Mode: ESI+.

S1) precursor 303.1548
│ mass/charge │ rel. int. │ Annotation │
│ 123.091 │ 117 │ C7H11N2+ │
│ 129.101 │ 30 │  │
│ 130.049 │ 30 │  │
│ 137.069 │ 26 │  │
│ 151.085 │ 42 │  │
│ 165.100 │ 17 │  │
│ 175.118 │ 32 │  │
│ 177.025 │ 44 │  │
│ 179.081 │ 18 │  │
│ 181.096 │ 51 │ C9H13N2O2+ │
│ 195.113 │ 43 │ C10H15N2O2+ │
│ 199.106 │ 20 │  │
│ 211.107 │ 304 │ C10H15N2O3+ (C3H8O3 lost) │
│ 212.110 │ 57 │  │
│ 213.088 │ 21 │  │
│ 213.123 │ 999 │ C10H17N2O3+ (C3H6O3 lost) │
│ 214.127 │ 133 │  │
│ 228.110 │ 221 │ C10H16N2O4+• │
│ 229.114 │ 19 │  │
│ 240.144 │ 33 │  │
│ 242.126 │ 16 │  │
│ 243.170 │ 38 │  │
│ 283.129 │ 24 │  │
│ 285.144 │ 24 │  │
│ 287.127 │ 19 │  │
│ 288.131 │ 20 │  │
│ 301.140 │ 233 │  │
│ 303.155 │ 377 │ C13H23N2O6+ (precursor) │
Assignment: Ion C13H23N2O6+; neutral C13H22N2O6, RDBE 4; structure open. Retention 1.0 min.

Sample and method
Instrument: maXis
This injection: run type: medium control; extract: methanol-water (4:1); time: day 10; medium: BHI broth, anaerobic
Study: C.acnes and S.aureus BHI coculture
Keywords: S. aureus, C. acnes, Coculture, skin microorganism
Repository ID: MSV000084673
